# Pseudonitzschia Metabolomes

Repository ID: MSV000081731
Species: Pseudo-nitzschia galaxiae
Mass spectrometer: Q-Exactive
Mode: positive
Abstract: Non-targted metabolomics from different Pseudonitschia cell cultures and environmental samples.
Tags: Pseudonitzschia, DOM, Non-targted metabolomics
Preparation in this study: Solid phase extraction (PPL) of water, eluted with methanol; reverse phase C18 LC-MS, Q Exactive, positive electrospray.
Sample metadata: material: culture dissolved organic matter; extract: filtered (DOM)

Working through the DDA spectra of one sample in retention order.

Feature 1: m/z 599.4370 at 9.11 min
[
1. m/z 89.0599 abundance 8 annotation C4H9O2+
2. m/z 99.0807 abundance 3
3. m/z 101.0957 abundance 2
4. m/z 115.0756 abundance 12 annotation C6H11O2+
5. m/z 117.0911 abundance 100 annotation C6H13O2+
6. m/z 131.0708 abundance 10 annotation C6H11O3+
7. m/z 145.0858 abundance 3
8. m/z 175.1330 abundance 31 annotation C9H19O3+
9. m/z 181.1626 abundance 2
10. m/z 187.8432 abundance 3
11. m/z 233.1753 abundance 11 annotation C12H25O4+
12. m/z 293.0636 abundance 2
13. m/z 447.3477 abundance 12
14. m/z 567.3389 abundance 3
]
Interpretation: [M+H]+ of C30H62O11: PPG (10), CC(O)COC(C)COC(C)COC(C)COC(C)COC(C)COC(C)COC(C)COC(C)COC(C)CO, or an isomer much like it. Class: Organooxygen compounds.
Chance of each structure for C30H62O11 [M+H]+: PPG (10), CC(O)COC(C)COC(C)COC(C)COC(C)COC(C)COC(C)COC(C)COC(C)COC(C)CO, p=0.50; CC(O)COC(C)COC(C)COC(C)COC(C)COCC(C)OCC(C)OCC(C)OCC(C)OCC(C)O, p=0.09; something else, p=0.41

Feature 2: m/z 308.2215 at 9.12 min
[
1. m/z 85.0649 abundance 100 annotation C5H9O+
2. m/z 95.0493 abundance 2
3. m/z 95.0855 abundance 3
4. m/z 110.0965 abundance 3
5. m/z 119.0854 abundance 2
6. m/z 121.1014 abundance 2
7. m/z 150.0914 abundance 9 annotation C9H12NO+
8. m/z 162.1281 abundance 8 annotation C11H16N+
9. m/z 164.1439 abundance 2
10. m/z 179.1305 abundance 3
11. m/z 205.1227 abundance 2
12. m/z 206.1543 abundance 32 annotation C13H20NO+
13. m/z 207.1619 abundance 34 annotation C13H21NO+•
14. m/z 224.1642 abundance 5 annotation C13H22NO2+
15. m/z 248.2010 abundance 3
16. m/z 291.2193 abundance 39 annotation C18H29NO2+•
17. m/z 308.2227 abundance 35 annotation C18H30NO3+ precursor
]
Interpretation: Tentative composition C18H30NO3+.

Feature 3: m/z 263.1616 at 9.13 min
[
1. m/z 81.0701 abundance 5 annotation C6H9+
2. m/z 91.0542 abundance 8 annotation C7H7+
3. m/z 105.0701 abundance 4 annotation C8H9+
4. m/z 107.0857 abundance 10 annotation C8H11+
5. m/z 119.0855 abundance 11 annotation C9H11+
6. m/z 121.1013 abundance 6 annotation C9H13+
7. m/z 123.0804 abundance 6 annotation C8H11O+
8. m/z 133.1012 abundance 8 annotation C10H13+
9. m/z 143.0859 abundance 11 annotation C11H11+
10. m/z 149.0966 abundance 4 annotation C10H13O+
11. m/z 157.1016 abundance 6 annotation C12H13+
12. m/z 159.1171 abundance 5 annotation C12H15+
13. m/z 171.1171 abundance 5 annotation C13H15+
14. m/z 203.1074 abundance 11
15. m/z 203.1433 abundance 10 annotation C14H19O+
16. m/z 245.1172 abundance 6
17. m/z 245.1547 abundance 9
18. m/z 263.1623 abundance 100 annotation C14H24NaO3+ precursor
]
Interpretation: Composition C14H24NaO3+; not identified further. Another ion of the same compound would help confirm this.

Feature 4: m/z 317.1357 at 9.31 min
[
1. m/z 81.0702 abundance 6 annotation C6H9+
2. m/z 93.0699 abundance 7 annotation C7H9+
3. m/z 95.0856 abundance 8 annotation C7H11+
4. m/z 105.0699 abundance 6 annotation C8H9+
5. m/z 107.0856 abundance 6 annotation C8H11+
6. m/z 109.0654 abundance 3 annotation C7H9O+
7. m/z 109.1012 abundance 9 annotation C8H13+
8. m/z 119.0860 abundance 7 annotation C9H11+
9. m/z 121.1014 abundance 8 annotation C9H13+
10. m/z 131.0859 abundance 6 annotation C10H11+
11. m/z 133.1017 abundance 5 annotation C10H13+
12. m/z 137.0961 abundance 3 annotation C9H13O+
13. m/z 145.1014 abundance 3 annotation C11H13+
14. m/z 161.0965 abundance 3 annotation C11H13O+
15. m/z 173.1331 abundance 6 annotation C13H17+
16. m/z 271.2056 abundance 7
17. m/z 299.1997 abundance 7
18. m/z 317.1361 abundance 100 annotation C16H22NaO5+ precursor
]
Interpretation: C16H22NaO5+; most likely C16H22O5 as [M+Na]+. No structure assigned.

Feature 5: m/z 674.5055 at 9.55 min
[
1. m/z 83.0859 abundance 3
2. m/z 87.0442 abundance 9 annotation C4H7O2+
3. m/z 89.0598 abundance 100 annotation C4H9O2+
4. m/z 97.1014 abundance 3
5. m/z 99.0804 abundance 5 annotation C6H11O+
6. m/z 101.0961 abundance 4
7. m/z 115.0756 abundance 13 annotation C6H11O2+
8. m/z 117.0911 abundance 92 annotation C6H13O2+
9. m/z 131.0704 abundance 12 annotation C6H11O3+
10. m/z 133.0860 abundance 80 annotation C6H13O3+
11. m/z 145.0860 abundance 7 annotation C7H13O3+
12. m/z 175.1331 abundance 32 annotation C9H19O3+
13. m/z 177.1124 abundance 25 annotation C8H17O4+
14. m/z 221.1385 abundance 3
15. m/z 233.1748 abundance 12 annotation C12H25O4+
16. m/z 283.1750 abundance 3
17. m/z 447.3471 abundance 9
18. m/z 459.2803 abundance 24 annotation C20H43O11+
]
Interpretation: C33H72NO12+; most likely C33H68O12 as [M+NH4]+. No structure assigned.
Chance of each structure for C33H68O12 [M+NH4]+: CCCCCCCCOCC(C)OCC(C)OCC(C)OCCOCCOCCOCCOCCOCCOCCOCCO (in silico), p=0.15; something else, p=0.85

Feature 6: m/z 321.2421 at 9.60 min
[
1. m/z 81.0690 abundance 13
2. m/z 91.0531 abundance 14
3. m/z 105.0687 abundance 18
4. m/z 117.0699 abundance 15 annotation C9H9+
5. m/z 119.0856 abundance 17 annotation C9H11+
6. m/z 131.0857 abundance 37 annotation C10H11+
7. m/z 133.1013 abundance 21 annotation C10H13+
8. m/z 143.0856 abundance 17 annotation C11H11+
9. m/z 145.1013 abundance 54 annotation C11H13+
10. m/z 163.1119 abundance 14 annotation C11H15O+
11. m/z 169.1013 abundance 25 annotation C13H13+
12. m/z 183.1169 abundance 13
13. m/z 187.1482 abundance 21 annotation C14H19+
14. m/z 201.1639 abundance 18 annotation C15H21+
15. m/z 211.1483 abundance 37
16. m/z 229.1590 abundance 40
17. m/z 275.2365 abundance 20 annotation C19H31O+
18. m/z 303.2313 abundance 100 annotation C20H31O2+
]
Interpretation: Composition C20H33O3+; not identified further.

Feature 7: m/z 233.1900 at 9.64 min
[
1. m/z 79.0544 abundance 16 annotation C6H7+
2. m/z 81.0701 abundance 16 annotation C6H9+
3. m/z 93.0700 abundance 23 annotation C7H9+
4. m/z 95.0857 abundance 10 annotation C7H11+
5. m/z 107.0855 abundance 15 annotation C8H11+
6. m/z 119.0854 abundance 13 annotation C9H11+
7. m/z 121.1013 abundance 20 annotation C9H13+
8. m/z 131.0857 abundance 22 annotation C10H11+
9. m/z 133.1013 abundance 18 annotation C10H13+
10. m/z 135.1169 abundance 36 annotation C10H15+
11. m/z 145.1013 abundance 18 annotation C11H13+
12. m/z 147.1168 abundance 15 annotation C11H15+
13. m/z 149.1327 abundance 36 annotation C11H17+
14. m/z 159.1170 abundance 18 annotation C12H15+
15. m/z 173.1326 abundance 22 annotation C13H17+
16. m/z 187.1483 abundance 10 annotation C14H19+
17. m/z 215.1798 abundance 79 annotation C16H23+
18. m/z 233.1900 abundance 100 annotation C16H25O+ precursor
]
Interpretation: Composition C16H25O+; not identified further.

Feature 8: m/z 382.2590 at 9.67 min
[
1. m/z 81.0701 abundance 7 annotation C6H9+
2. m/z 93.0700 abundance 11 annotation C7H9+
3. m/z 111.0442 abundance 20 annotation C6H7O2+
4. m/z 121.1012 abundance 16 annotation C9H13+
5. m/z 134.0601 abundance 26 annotation C8H8NO+
6. m/z 139.1118 abundance 24 annotation C9H15O+
7. m/z 148.0758 abundance 39 annotation C9H10NO+
8. m/z 148.1120 abundance 11 annotation C10H14N+
9. m/z 149.0961 abundance 7 annotation C10H13O+
10. m/z 153.0912 abundance 27 annotation C9H13O2+
11. m/z 158.0965 abundance 6 annotation C11H12N+
12. m/z 166.1226 abundance 5 annotation C10H16NO+
13. m/z 167.1069 abundance 6 annotation C10H15O2+
14. m/z 176.1071 abundance 100 annotation C11H14NO+
15. m/z 304.2268 abundance 7 annotation C19H30NO2+
16. m/z 322.2379 abundance 6 annotation C19H32NO3+
17. m/z 332.2220 abundance 33 annotation C20H30NO3+
18. m/z 350.2331 abundance 42 annotation C20H32NO4+
]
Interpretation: Composition C21H36NO5+; not identified further.

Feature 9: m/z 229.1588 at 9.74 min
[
1. m/z 81.0701 abundance 9 annotation C6H9+
2. m/z 91.0544 abundance 8 annotation C7H7+
3. m/z 95.0857 abundance 8 annotation C7H11+
4. m/z 105.0701 abundance 7 annotation C8H9+
5. m/z 109.1012 abundance 7 annotation C8H13+
6. m/z 117.0702 abundance 12 annotation C9H9+
7. m/z 119.0858 abundance 7 annotation C9H11+
8. m/z 129.0700 abundance 15 annotation C10H9+
9. m/z 131.0856 abundance 36 annotation C10H11+
10. m/z 141.0701 abundance 10 annotation C11H9+
11. m/z 143.0856 abundance 18 annotation C11H11+
12. m/z 145.1013 abundance 62 annotation C11H13+
13. m/z 155.0858 abundance 11 annotation C12H11+
14. m/z 169.1013 abundance 20 annotation C13H13+
15. m/z 183.1170 abundance 15 annotation C14H15+
16. m/z 185.1326 abundance 18 annotation C14H17+
17. m/z 211.1481 abundance 38 annotation C16H19+
18. m/z 229.1591 abundance 100 annotation C16H21O+ precursor
]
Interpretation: Composition C16H21O+; not identified further.

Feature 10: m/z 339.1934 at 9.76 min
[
1. m/z 81.0699 abundance 8 annotation C6H9+
2. m/z 93.0698 abundance 6 annotation C7H9+
3. m/z 95.0855 abundance 11 annotation C7H11+
4. m/z 107.0857 abundance 12 annotation C8H11+
5. m/z 109.0646 abundance 4 annotation C7H9O+
6. m/z 109.1009 abundance 10 annotation C8H13+
7. m/z 119.0856 abundance 7 annotation C9H11+
8. m/z 121.1009 abundance 8 annotation C9H13+
9. m/z 123.0802 abundance 9 annotation C8H11O+
10. m/z 123.1164 abundance 8 annotation C9H15+
11. m/z 133.1010 abundance 4 annotation C10H13+
12. m/z 135.0799 abundance 4 annotation C9H11O+
13. m/z 135.1163 abundance 7 annotation C10H15+
14. m/z 137.0959 abundance 7 annotation C9H13O+
15. m/z 145.1010 abundance 8 annotation C11H13+
16. m/z 281.1510 abundance 53 annotation C17H22NaO2+
17. m/z 303.2291 abundance 4
18. m/z 339.1918 abundance 100 annotation C20H28NaO3+ precursor
]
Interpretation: C20H28NaO3+; most likely C20H28O3 as [M+Na]+. No structure assigned.
Chance of each structure for C20H28O3 [M+Na]+: 5,6-epoxyretinoate, CC(C=CC12OC1(C)CCCC2(C)C)=CC=CC(C)=CC(=O)O, p=0.39; CC(C)(O)c1ccc2c(c1)CCC1C(C)(C(=O)O)CCCC21C, p=0.10; CC(C)c1ccc2c(c1)C(O)CC1C(C)(C(=O)O)CCCC21C, p=0.04; C=CCCCCCC1OC(C)(C)OC1CC#CC#CC(O)C=C, p=0.04; something else, p=0.43

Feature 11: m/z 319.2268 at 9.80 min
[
1. m/z 81.0701 abundance 18 annotation C6H9+
2. m/z 93.0700 abundance 25 annotation C7H9+
3. m/z 95.0492 abundance 6
4. m/z 119.0857 abundance 7 annotation C9H11+
5. m/z 121.1013 abundance 22 annotation C9H13+
6. m/z 123.0805 abundance 6 annotation C8H11O+
7. m/z 145.1014 abundance 8 annotation C11H13+
8. m/z 151.0756 abundance 20 annotation C9H11O2+
9. m/z 159.1171 abundance 7 annotation C12H15+
10. m/z 173.1326 abundance 8 annotation C13H17+
11. m/z 177.0912 abundance 11 annotation C11H13O2+
12. m/z 189.1275 abundance 7
13. m/z 207.1382 abundance 17 annotation C13H19O2+
14. m/z 233.1540 abundance 8 annotation C15H21O2+
15. m/z 245.1537 abundance 13 annotation C16H21O2+
16. m/z 283.2055 abundance 11
17. m/z 301.2159 abundance 100 annotation C20H29O2+
18. m/z 319.2265 abundance 13 annotation C20H31O3+ precursor
]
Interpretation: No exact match. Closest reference: Androsterone, CC12CCC3C(CCC4CC(O)CCC43C)C1CCC2=O ([M+H-H2O]+ 273.2213), shifted by +46.0055 (+CH2O2). Ion formula C20H31O3+. The formula is firmer than the structure.

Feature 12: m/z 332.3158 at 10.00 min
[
1. m/z 81.0700 abundance 2 annotation C6H9+
2. m/z 85.1013 abundance 1
3. m/z 88.0759 abundance 9 annotation C4H10NO+
4. m/z 105.0702 abundance 1
5. m/z 107.0856 abundance 1
6. m/z 118.0864 abundance 3 annotation C5H12NO2+
7. m/z 121.1013 abundance 1
8. m/z 122.0813 abundance 7 annotation C4H12NO3+
9. m/z 123.1170 abundance 2 annotation C9H15+
10. m/z 284.2946 abundance 36 annotation C18H38NO+
11. m/z 314.2183 abundance 1
12. m/z 314.3059 abundance 3 annotation C19H40NO2+
13. m/z 332.3161 abundance 100 annotation C19H42NO3+ precursor
]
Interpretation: Tentative composition C19H42NO3+.

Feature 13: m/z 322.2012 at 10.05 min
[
1. m/z 83.0856 abundance 6 annotation C6H11+
2. m/z 85.0650 abundance 51 annotation C5H9O+
3. m/z 97.1013 abundance 9 annotation C7H13+
4. m/z 107.0856 abundance 6 annotation C8H11+
5. m/z 119.0858 abundance 6 annotation C9H11+
6. m/z 125.0962 abundance 11 annotation C8H13O+
7. m/z 150.0917 abundance 18 annotation C9H12NO+
8. m/z 152.1070 abundance 19 annotation C9H14NO+
9. m/z 162.0916 abundance 100 annotation C10H12NO+
10. m/z 177.1150 abundance 14
11. m/z 188.1437 abundance 11 annotation C13H18N+
12. m/z 190.1228 abundance 8 annotation C12H16NO+
13. m/z 206.1543 abundance 16 annotation C13H20NO+
14. m/z 220.1700 abundance 9 annotation C14H22NO+
15. m/z 221.1777 abundance 16 annotation C14H23NO+•
16. m/z 304.1909 abundance 16 annotation C18H26NO3+
17. m/z 305.2344 abundance 15
18. m/z 322.2055 abundance 26 annotation C18H28NO4+ precursor
]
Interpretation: Composition C18H28NO4+; not identified further.

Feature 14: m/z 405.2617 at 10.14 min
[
1. m/z 81.0702 abundance 1
2. m/z 93.0702 abundance 2 annotation C7H9+
3. m/z 95.0857 abundance 2 annotation C7H11+
4. m/z 107.0857 abundance 3 annotation C8H11+
5. m/z 109.1015 abundance 2 annotation C8H13+
6. m/z 119.0859 abundance 2 annotation C9H11+
7. m/z 121.1016 abundance 2 annotation C9H13+
8. m/z 123.0807 abundance 2 annotation C8H11O+
9. m/z 145.1019 abundance 1
10. m/z 149.0967 abundance 1
11. m/z 317.2452 abundance 41 annotation C19H34NaO2+
12. m/z 333.2045 abundance 2 annotation C18H30NaO4+
13. m/z 343.2616 abundance 12 annotation C21H36NaO2+
14. m/z 359.1598 abundance 7
15. m/z 359.2577 abundance 3
16. m/z 369.1809 abundance 3
17. m/z 387.2511 abundance 25 annotation C22H36NaO4+
18. m/z 405.2632 abundance 100 annotation C22H38NaO5+ precursor
]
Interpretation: C22H38NaO5+; most likely C22H38O5 as [M+Na]+. No structure assigned.

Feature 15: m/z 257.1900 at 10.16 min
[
1. m/z 105.0700 abundance 43 annotation C8H9+
2. m/z 107.0856 abundance 38 annotation C8H11+
3. m/z 109.1013 abundance 30 annotation C8H13+
4. m/z 119.0857 abundance 85 annotation C9H11+
5. m/z 131.0857 abundance 32 annotation C10H11+
6. m/z 133.1013 abundance 35 annotation C10H13+
7. m/z 145.1013 abundance 34 annotation C11H13+
8. m/z 155.0859 abundance 29 annotation C12H11+
9. m/z 157.1014 abundance 57 annotation C12H13+
10. m/z 159.1171 abundance 31 annotation C12H15+
11. m/z 168.0936 abundance 33 annotation C13H12+•
12. m/z 169.1014 abundance 37 annotation C13H13+
13. m/z 171.1170 abundance 34 annotation C13H15+
14. m/z 173.1327 abundance 28 annotation C13H17+
15. m/z 183.1170 abundance 100 annotation C14H15+
16. m/z 197.1328 abundance 37 annotation C15H17+
17. m/z 209.1329 abundance 25 annotation C16H17+
18. m/z 257.1901 abundance 54 annotation C18H25O+ precursor
]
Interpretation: Composition C18H25O+; not identified further.

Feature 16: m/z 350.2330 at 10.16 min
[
1. m/z 79.0545 abundance 3
2. m/z 81.0701 abundance 6 annotation C6H9+
3. m/z 93.0700 abundance 3
4. m/z 105.0700 abundance 5 annotation C8H9+
5. m/z 107.0856 abundance 9 annotation C8H11+
6. m/z 109.1013 abundance 3
7. m/z 122.0966 abundance 5 annotation C8H12N+
8. m/z 135.0805 abundance 3
9. m/z 135.1169 abundance 4 annotation C10H15+
10. m/z 147.1169 abundance 3
11. m/z 150.0916 abundance 25 annotation C9H12NO+
12. m/z 152.1072 abundance 18 annotation C9H14NO+
13. m/z 162.0916 abundance 100 annotation C10H12NO+
14. m/z 176.1071 abundance 3
15. m/z 177.1150 abundance 9
16. m/z 190.1229 abundance 4 annotation C12H16NO+
17. m/z 332.2221 abundance 8 annotation C20H30NO3+
18. m/z 350.2349 abundance 11 annotation C20H32NO4+ precursor
]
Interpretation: Composition C20H32NO4+; not identified further.

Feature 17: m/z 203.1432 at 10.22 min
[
1. m/z 81.0699 abundance 4 annotation C6H9+
2. m/z 105.0699 abundance 9 annotation C8H9+
3. m/z 107.0855 abundance 5 annotation C8H11+
4. m/z 111.9685 abundance 7
5. m/z 119.0858 abundance 13 annotation C9H11+
6. m/z 121.1013 abundance 7 annotation C9H13+
7. m/z 129.9789 abundance 5
8. m/z 133.1013 abundance 8 annotation C10H13+
9. m/z 143.0858 abundance 24 annotation C11H11+
10. m/z 145.1009 abundance 5 annotation C11H13+
11. m/z 147.0808 abundance 6 annotation C10H11O+
12. m/z 147.1171 abundance 7 annotation C11H15+
13. m/z 157.1013 abundance 11 annotation C12H13+
14. m/z 159.1172 abundance 8 annotation C12H15+
15. m/z 161.0961 abundance 6 annotation C11H13O+
16. m/z 161.1332 abundance 4 annotation C12H17+
17. m/z 185.1321 abundance 14 annotation C14H17+
18. m/z 203.1433 abundance 100 annotation C14H19O+ precursor
]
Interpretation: Composition C14H19O+; not identified further.

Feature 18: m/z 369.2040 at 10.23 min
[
1. m/z 81.0701 abundance 2 annotation C6H9+
2. m/z 95.0857 abundance 3 annotation C7H11+
3. m/z 107.0856 abundance 2 annotation C8H11+
4. m/z 109.1013 abundance 3 annotation C8H13+
5. m/z 119.0857 abundance 2 annotation C9H11+
6. m/z 121.1011 abundance 2 annotation C9H13+
7. m/z 123.0802 abundance 2 annotation C8H11O+
8. m/z 125.0964 abundance 1 annotation C8H13O+
9. m/z 137.0963 abundance 2 annotation C9H13O+
10. m/z 147.0804 abundance 2 annotation C10H11O+
11. m/z 159.1172 abundance 1 annotation C12H15+
12. m/z 165.0913 abundance 9 annotation C10H13O2+
13. m/z 203.1433 abundance 9 annotation C14H19O+
14. m/z 221.1540 abundance 32 annotation C14H21O2+
15. m/z 324.3262 abundance 31
16. m/z 328.0814 abundance 5
17. m/z 333.2035 abundance 2
18. m/z 369.2040 abundance 100 annotation C21H30NaO4+ precursor
]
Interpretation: C21H30NaO4+; most likely C21H30O4 as [M+Na]+. No structure assigned.

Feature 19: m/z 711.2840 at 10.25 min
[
1. m/z 195.0630 abundance 18 annotation C8H12NaO4+
2. m/z 281.0994 abundance 35 annotation C12H18NaO6+
3. m/z 367.1367 abundance 23 annotation C16H24NaO8+
4. m/z 367.1811 abundance 1
5. m/z 453.1733 abundance 14 annotation C20H30NaO10+
6. m/z 539.2111 abundance 9
7. m/z 625.2477 abundance 6
8. m/z 711.2844 abundance 100 annotation C32H48NaO16+ precursor
]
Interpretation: Composition C32H48NaO16+; not identified further.

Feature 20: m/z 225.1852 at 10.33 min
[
1. m/z 81.0702 abundance 11 annotation C6H9+
2. m/z 83.0857 abundance 5 annotation C6H11+
3. m/z 93.0699 abundance 4 annotation C7H9+
4. m/z 95.0855 abundance 15 annotation C7H11+
5. m/z 99.0441 abundance 4 annotation C5H7O2+
6. m/z 107.0854 abundance 8 annotation C8H11+
7. m/z 109.1012 abundance 13 annotation C8H13+
8. m/z 113.9635 abundance 6
9. m/z 121.1012 abundance 4 annotation C9H13+
10. m/z 123.1168 abundance 8 annotation C9H15+
11. m/z 133.1009 abundance 5
12. m/z 149.1324 abundance 4 annotation C11H17+
13. m/z 156.9746 abundance 11
14. m/z 159.9690 abundance 6
15. m/z 178.9565 abundance 4
16. m/z 201.9731 abundance 9
17. m/z 207.1740 abundance 5 annotation C14H23O+
18. m/z 225.1850 abundance 100 annotation C14H25O2+ precursor
]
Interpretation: Composition C14H25O2+; not identified further.
